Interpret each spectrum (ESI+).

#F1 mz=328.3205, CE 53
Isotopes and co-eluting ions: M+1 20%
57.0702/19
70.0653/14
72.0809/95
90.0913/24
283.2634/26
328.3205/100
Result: Likely formula C20H41NO2 ([M+H]+, ion C20H42NO2+). Likely class: Fatty Acyls. Eluted at 288 s.
Candidates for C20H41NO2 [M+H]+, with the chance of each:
0.16 2-(dimethylamino)ethyl hexadecanoate, CCCCCCCCCCCCCCCC(=O)OCCN(C)C
0.09 1-(dimethylamino)ethyl hexadecanoate, CCCCCCCCCCCCCCCC(=O)OC(C)N(C)C
0.75 none of these
Annotated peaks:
57.0702 C4H9+
70.0653 C4H8N+
72.0809 C4H10N+
90.0913 C4H12NO+
283.2634 C18H35O2+ (C2H7N lost)
328.3205 precursor

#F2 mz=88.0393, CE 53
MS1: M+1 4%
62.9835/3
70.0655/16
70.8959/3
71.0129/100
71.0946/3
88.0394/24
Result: The ion is C3H6NO2+. Eluted at 284 s.
Annotated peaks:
71.0129 C3H3O2+ (NH3 lost)
88.0394 precursor

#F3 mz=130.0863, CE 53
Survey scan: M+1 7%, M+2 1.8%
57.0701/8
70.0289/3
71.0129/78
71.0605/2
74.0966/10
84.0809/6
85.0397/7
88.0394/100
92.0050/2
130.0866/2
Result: Likely formula C6H11NO2 ([M+H]+, ion C6H12NO2+). Eluted at 256 s.
Candidates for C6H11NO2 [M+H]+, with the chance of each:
0.09 CC(C)NC(=O)C=CO (in silico)
0.03 3-propoxyprop-2-enamide, CCCOC=CC(N)=O
0.03 3-hydroxy-N-propylprop-2-enamide, CCCNC(=O)C=CO
0.85 none of these
Annotated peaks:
57.0701 C4H9+ (C2H3NO2 lost)
71.0129 C3H3O2+ (C3H9N lost)
74.0966 C4H12N+ (C2O2 lost)
84.0809 C5H10N+ (CH2O2 lost)
88.0394 C3H6NO2+ (C3H6 lost)
130.0866 precursor

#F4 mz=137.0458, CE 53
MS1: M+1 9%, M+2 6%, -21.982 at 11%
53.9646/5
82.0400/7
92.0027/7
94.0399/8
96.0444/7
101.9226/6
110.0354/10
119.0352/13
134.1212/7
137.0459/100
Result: Likely formula C5H4N4O ([M+H]+, ion C5H5N4O+). Eluted at 246 s.
Candidates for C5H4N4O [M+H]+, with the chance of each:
0.30 Hypoxanthine, Oc1ncnc2nc[nH]c12
0.04 Allopurinol, Oc1ncnc2n[nH]cc12
0.66 none of these
Annotated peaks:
82.0400 C3H4N3+ (C2HNO lost)
94.0399 C4H4N3+ (HNCO lost)
110.0354 C4H4N3O+ (HCN lost)
119.0352 C5H3N4+ (H2O lost)
137.0459 precursor

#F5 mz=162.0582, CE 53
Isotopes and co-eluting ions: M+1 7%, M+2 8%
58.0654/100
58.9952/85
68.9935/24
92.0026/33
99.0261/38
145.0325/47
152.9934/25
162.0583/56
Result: Likely formula C6H11NO2S ([M+H]+, ion C6H12NO2S+). Likely class: Carboxylic acids and derivatives. Eluted at 253 s.
Candidates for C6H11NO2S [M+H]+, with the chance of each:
0.29 CC1(C)NC(C(=O)O)CS1
0.24 2-ethyl-1,3-thiazolidine-4-carboxylic acid, CCC1NC(C(=O)O)CS1
0.04 6-methylthiomorpholine-3-carboxylic acid, CC1CNC(C(=O)O)CS1
0.43 none of these
Annotated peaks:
58.0654 C3H8N+
58.9952 C2H3S+
99.0261 C5H7S+ (CH5NO2 lost)
145.0325 C6H9O2S+ (NH3 lost)
162.0583 precursor

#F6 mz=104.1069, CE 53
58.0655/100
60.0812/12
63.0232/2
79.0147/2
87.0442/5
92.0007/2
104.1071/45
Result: The ion is C5H14NO+. Likely class: Organonitrogen compounds. Eluted at 263 s.
Annotated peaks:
58.0655 C3H8N+ (C2H6O lost)
60.0812 C3H10N+ (C2H4O lost)
104.1071 precursor

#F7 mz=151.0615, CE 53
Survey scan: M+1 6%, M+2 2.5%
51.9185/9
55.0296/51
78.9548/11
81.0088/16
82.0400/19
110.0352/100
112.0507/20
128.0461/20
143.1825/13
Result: The ion is C6H7N4O+. Likely class: Imidazopyrimidines. Eluted at 302 s.
Annotated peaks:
55.0296 C2H3N2+ (C4H4N2O lost)
81.0088 C3HN2O+ (C3H6N2 lost)
82.0400 C3H4N3+ (C3H3NO lost)
110.0352 C4H4N3O+ (C2H3N lost)
112.0507 C4H6N3O+ (C2HN lost)

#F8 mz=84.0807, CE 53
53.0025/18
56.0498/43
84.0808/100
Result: The ion is C5H10N+. Eluted at 259 s.
Candidates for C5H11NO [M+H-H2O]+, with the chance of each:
0.20 Isovaleramide, CC(C)CC(N)=O
0.05 N-Butylformamide, CCCCNC=O
0.75 none of these
Annotated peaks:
56.0498 C3H6N+ (C2H4 lost)
84.0808 precursor

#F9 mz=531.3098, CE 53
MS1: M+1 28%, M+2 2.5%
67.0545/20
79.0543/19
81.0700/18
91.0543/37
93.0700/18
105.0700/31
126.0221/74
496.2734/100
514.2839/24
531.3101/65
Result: Formula C26H43NO7S ([M+NH4]+), rings plus double bonds: 6. No structure assigned. Eluted at 239 s.
Annotated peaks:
67.0545 C5H7+
79.0543 C6H7+
81.0700 C6H9+
91.0543 C7H7+
93.0700 C7H9+
105.0700 C8H9+
126.0221 C2H8NO3S+
496.2734 C26H42NO6S+ (H2O + NH3 lost)
514.2839 C26H44NO7S+ (NH3 lost)
531.3101 precursor

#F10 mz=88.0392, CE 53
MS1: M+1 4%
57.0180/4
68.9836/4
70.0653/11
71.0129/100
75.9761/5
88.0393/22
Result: The ion is C3H6NO2+. Eluted at 240 s.
Annotated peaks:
71.0129 C3H3O2+ (NH3 lost)
88.0393 precursor

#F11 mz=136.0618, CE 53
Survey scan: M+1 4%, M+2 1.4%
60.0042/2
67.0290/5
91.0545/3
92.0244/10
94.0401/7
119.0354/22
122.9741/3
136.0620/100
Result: The ion is C5H6N5+. Eluted at 294 s.
Annotated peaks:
67.0290 C3H3N2+ (C2H3N3 lost)
92.0244 C4H2N3+ (CH4N2 lost)
94.0401 C4H4N3+ (CH2N2 lost)
119.0354 C5H3N4+ (NH3 lost)
136.0620 precursor

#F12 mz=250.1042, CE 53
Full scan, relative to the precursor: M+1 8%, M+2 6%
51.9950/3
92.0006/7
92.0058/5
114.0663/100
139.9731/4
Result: Unassigned. Eluted at 272 s.

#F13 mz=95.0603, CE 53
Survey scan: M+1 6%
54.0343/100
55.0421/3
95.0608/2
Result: The ion is C5H7N2+. Eluted at 252 s.
Annotated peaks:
54.0343 C3H4N+ (C2H3N lost)
95.0608 precursor

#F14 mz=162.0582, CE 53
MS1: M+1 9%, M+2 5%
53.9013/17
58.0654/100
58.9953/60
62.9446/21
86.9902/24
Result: The ion is C6H12NO2S+. Likely class: Carboxylic acids and derivatives. Eluted at 292 s.
Candidates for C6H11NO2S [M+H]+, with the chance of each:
0.22 CC1(C)NC(C(=O)O)CS1
0.05 allyl cysteine, C=CCNC(CS)C(=O)O
0.04 2-(prop-1-en-2-ylamino)-3-sulfanylpropanoic acid, C=C(C)NC(CS)C(=O)O
0.69 none of these
Annotated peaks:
58.0654 C3H8N+
58.9953 C2H3S+
86.9902 C3H3OS+ (C3H9NO lost)

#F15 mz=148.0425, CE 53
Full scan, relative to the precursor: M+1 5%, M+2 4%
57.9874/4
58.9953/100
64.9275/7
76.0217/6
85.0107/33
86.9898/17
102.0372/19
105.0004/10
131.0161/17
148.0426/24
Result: The ion is C5H10NO2S+. Likely class: Carboxylic acids and derivatives. Eluted at 281 s.
Annotated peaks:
58.9953 C2H3S+ (C3H7NO2 lost)
76.0217 C2H6NS+ (C3H4O2 lost)
85.0107 C4H5S+ (CH5NO2 lost)
86.9898 C3H3OS+ (C2H7NO lost)
102.0372 C4H8NS+ (CH2O2 lost)
105.0004 C3H5O2S+ (C2H5N lost)
131.0161 C5H7O2S+ (NH3 lost)
148.0426 precursor

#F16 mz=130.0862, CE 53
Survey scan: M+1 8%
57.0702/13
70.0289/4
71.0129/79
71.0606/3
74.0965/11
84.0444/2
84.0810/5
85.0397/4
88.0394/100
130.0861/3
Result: Likely formula C6H11NO2 ([M+H]+, ion C6H12NO2+). Eluted at 278 s.
Candidates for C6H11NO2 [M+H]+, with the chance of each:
0.09 CC(C)NC(=O)C=CO (in silico)
0.03 3-propoxyprop-2-enamide, CCCOC=CC(N)=O
0.03 3-hydroxy-N-propylprop-2-enamide, CCCNC(=O)C=CO
0.85 none of these
Annotated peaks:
57.0702 C4H9+ (C2H3NO2 lost)
71.0129 C3H3O2+ (C3H9N lost)
74.0965 C4H12N+ (C2O2 lost)
84.0810 C5H10N+ (CH2O2 lost)
88.0394 C3H6NO2+ (C3H6 lost)
130.0861 precursor

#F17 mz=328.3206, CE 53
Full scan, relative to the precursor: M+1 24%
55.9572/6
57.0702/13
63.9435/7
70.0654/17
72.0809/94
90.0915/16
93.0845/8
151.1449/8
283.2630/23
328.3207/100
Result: Likely formula C20H41NO2 ([M+H]+, ion C20H42NO2+). Likely class: Fatty Acyls. Eluted at 249 s.
Candidates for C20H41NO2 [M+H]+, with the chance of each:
0.16 2-(dimethylamino)ethyl hexadecanoate, CCCCCCCCCCCCCCCC(=O)OCCN(C)C
0.09 1-(dimethylamino)ethyl hexadecanoate, CCCCCCCCCCCCCCCC(=O)OC(C)N(C)C
0.75 none of these
Annotated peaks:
57.0702 C4H9+
70.0654 C4H8N+
72.0809 C4H10N+
90.0915 C4H12NO+
283.2630 C18H35O2+ (C2H7N lost)
328.3207 precursor

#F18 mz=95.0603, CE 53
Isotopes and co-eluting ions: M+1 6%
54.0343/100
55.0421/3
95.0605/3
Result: The ion is C5H7N2+. Eluted at 275 s.
Annotated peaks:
54.0343 C3H4N+ (C2H3N lost)
95.0605 precursor

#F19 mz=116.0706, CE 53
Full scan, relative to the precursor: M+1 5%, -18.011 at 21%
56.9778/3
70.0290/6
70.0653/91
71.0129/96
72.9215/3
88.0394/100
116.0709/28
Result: Likely formula C5H9NO2 ([M+H]+, ion C5H10NO2+). Eluted at 282 s.
Annotated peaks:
70.0290 C3H4NO+ (C2H6O lost)
70.0653 C4H8N+ (CH2O2 lost)
71.0129 C3H3O2+ (C2H7N lost)
88.0394 C3H6NO2+ (C2H4 lost)
116.0709 precursor

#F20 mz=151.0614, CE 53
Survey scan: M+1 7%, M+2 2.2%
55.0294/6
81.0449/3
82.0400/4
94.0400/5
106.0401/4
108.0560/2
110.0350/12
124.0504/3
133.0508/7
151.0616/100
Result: Level 3: related to the [M+H]+ ion of Hypoxanthine, O=c1[nH]cnc2[nH]cnc12, with +CH2 (+14.0157 Da). 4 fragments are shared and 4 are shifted. Formula C6H6N4O, [M+H]+. Suggests one more CH2 (methylated form or homolog). The scaffold is a hypothesis. Eluted at 259 s.
Annotated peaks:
55.0294 C2H3N2+ (C4H4N2O lost)
81.0449 C4H5N2+ (C2H2N2O lost)
82.0400 C3H4N3+ (C3H3NO lost)
94.0400 C4H4N3+ (C2H3NO lost)
106.0401 C5H4N3+ (CH3NO lost)
108.0560 C5H6N3+ (HNCO lost)
110.0350 C4H4N3O+ (C2H3N lost)
124.0504 C5H6N3O+ (HCN lost)
133.0508 C6H5N4+ (H2O lost)
151.0616 precursor

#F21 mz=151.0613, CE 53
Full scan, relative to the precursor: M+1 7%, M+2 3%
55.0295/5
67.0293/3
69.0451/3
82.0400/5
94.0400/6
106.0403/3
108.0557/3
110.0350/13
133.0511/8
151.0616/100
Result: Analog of Hypoxanthine (O=c1[nH]cnc2[nH]cnc12); mass difference +14.0157, +CH2. (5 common, 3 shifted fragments) That gives C6H6N4O ([M+H]+). The formula is firmer than the structure. Eluted at 281 s.
Annotated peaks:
55.0295 C2H3N2+ (C4H4N2O lost)
67.0293 C3H3N2+ (C3H4N2O lost)
69.0451 C3H5N2+ (C3H2N2O lost)
82.0400 C3H4N3+ (C3H3NO lost)
94.0400 C4H4N3+ (C2H3NO lost)
106.0403 C5H4N3+ (CH3NO lost)
108.0557 C5H6N3+ (HNCO lost)
110.0350 C4H4N3O+ (C2H3N lost)
133.0511 C6H5N4+ (H2O lost)
151.0616 precursor

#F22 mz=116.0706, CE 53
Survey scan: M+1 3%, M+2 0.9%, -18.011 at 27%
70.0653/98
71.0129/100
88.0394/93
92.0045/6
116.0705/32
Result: Likely formula C5H9NO2 ([M+H]+, ion C5H10NO2+). Eluted at 236 s.
Annotated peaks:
70.0653 C4H8N+ (CH2O2 lost)
71.0129 C3H3O2+ (C2H7N lost)
88.0394 C3H6NO2+ (C2H4 lost)
116.0705 precursor

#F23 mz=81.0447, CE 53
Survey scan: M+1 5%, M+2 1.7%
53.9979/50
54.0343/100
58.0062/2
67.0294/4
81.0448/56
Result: Likely formula C4H4N2 ([M+H]+, ion C4H5N2+). Eluted at 275 s.
Candidates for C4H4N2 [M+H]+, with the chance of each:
0.30 Pyrimidine, c1cncnc1
0.17 Pyrazine, c1cnccn1
0.09 Succinonitrile, N#CCCC#N
0.08 Pyridazine, c1ccnnc1
0.06 cyclobut-3-ene-1,2-diimine, N=c1ccc1=N
0.30 none of these
Annotated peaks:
54.0343 C3H4N+ (HCN lost)
81.0448 precursor

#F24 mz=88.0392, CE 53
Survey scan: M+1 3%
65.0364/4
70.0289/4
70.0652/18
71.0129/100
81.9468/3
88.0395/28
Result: The ion is C3H6NO2+. Eluted at 262 s.
Annotated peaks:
70.0289 C3H4NO+ (H2O lost)
71.0129 C3H3O2+ (NH3 lost)
88.0395 precursor

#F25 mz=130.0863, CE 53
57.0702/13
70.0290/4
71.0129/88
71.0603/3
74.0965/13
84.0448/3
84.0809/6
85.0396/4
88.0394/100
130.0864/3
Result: Likely formula C6H11NO2 ([M+H]+, ion C6H12NO2+). Eluted at 301 s.
Candidates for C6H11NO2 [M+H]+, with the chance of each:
0.09 CC(C)NC(=O)C=CO (in silico)
0.03 3-propoxyprop-2-enamide, CCCOC=CC(N)=O
0.03 3-hydroxy-N-propylprop-2-enamide, CCCNC(=O)C=CO
0.85 none of these
Annotated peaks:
57.0702 C4H9+ (C2H3NO2 lost)
70.0290 C3H4NO+ (C3H8O lost)
71.0129 C3H3O2+ (C3H9N lost)
74.0965 C4H12N+ (C2O2 lost)
84.0809 C5H10N+ (CH2O2 lost)
88.0394 C3H6NO2+ (C3H6 lost)
130.0864 precursor

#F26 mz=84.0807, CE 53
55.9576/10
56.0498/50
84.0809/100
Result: The ion is C5H10N+. Eluted at 281 s.
Candidates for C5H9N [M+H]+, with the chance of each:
0.05 Pentanenitrile, CCCCC#N
0.05 2-Methylbutyronitrile, CCC(C)C#N
0.90 none of these
Annotated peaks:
56.0498 C3H6N+ (C2H4 lost)
84.0809 precursor

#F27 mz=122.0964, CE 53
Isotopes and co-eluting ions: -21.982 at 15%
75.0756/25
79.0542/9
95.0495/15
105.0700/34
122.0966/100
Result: The ion is C8H12N+. Eluted at 272 s.
Annotated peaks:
79.0542 C6H7+ (C2H5N lost)
105.0700 C8H9+ (NH3 lost)
122.0966 precursor

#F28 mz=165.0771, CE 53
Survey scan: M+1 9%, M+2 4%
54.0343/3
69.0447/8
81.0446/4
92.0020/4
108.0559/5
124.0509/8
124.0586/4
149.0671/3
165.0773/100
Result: The ion is C7H9N4O+. Eluted at 246 s.
Annotated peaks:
54.0343 C3H4N+
69.0447 C3H5N2+ (C4H4N2O lost)
81.0446 C4H5N2+ (C3H4N2O lost)
108.0559 C5H6N3+ (C2H3NO lost)
124.0509 C5H6N3O+ (C2H3N lost)
165.0773 precursor

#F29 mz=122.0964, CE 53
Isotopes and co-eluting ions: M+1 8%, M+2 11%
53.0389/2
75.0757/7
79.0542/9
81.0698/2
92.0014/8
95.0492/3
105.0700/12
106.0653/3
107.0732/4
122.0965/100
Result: Likely formula C8H11N ([M+H]+, ion C8H12N+). Eluted at 249 s.
Candidates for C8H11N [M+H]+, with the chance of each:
0.35 2,4,6-Trimethylpyridine, Cc1cc(C)nc(C)c1
0.04 3,5-Xylidine, Cc1cc(C)cc(N)c1
0.03 2,3,6-trimethylpyridine, Cc1ccc(C)c(C)n1
0.58 none of these
Annotated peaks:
53.0389 C4H5+ (C4H7N lost)
79.0542 C6H7+ (C2H5N lost)
81.0698 C6H9+ (C2H3N lost)
105.0700 C8H9+ (NH3 lost)
106.0653 C7H8N+ (CH4 lost)
122.0965 precursor

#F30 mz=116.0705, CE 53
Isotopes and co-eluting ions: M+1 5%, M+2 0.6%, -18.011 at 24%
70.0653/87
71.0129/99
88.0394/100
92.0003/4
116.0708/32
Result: Likely formula C5H9NO2 ([M+H]+, ion C5H10NO2+). Eluted at 259 s.
Annotated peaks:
70.0653 C4H8N+ (CH2O2 lost)
71.0129 C3H3O2+ (C2H7N lost)
88.0394 C3H6NO2+ (C2H4 lost)
116.0708 precursor

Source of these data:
Acquired on: Thermo Q Exactive Orbitrap
Sample metadata: run type: pooled QC; chromatography: HILIC; Merck SeQuant ZIC-HILIC (150 x 2.1 mm, 5 µm); material: Duodenum
Title: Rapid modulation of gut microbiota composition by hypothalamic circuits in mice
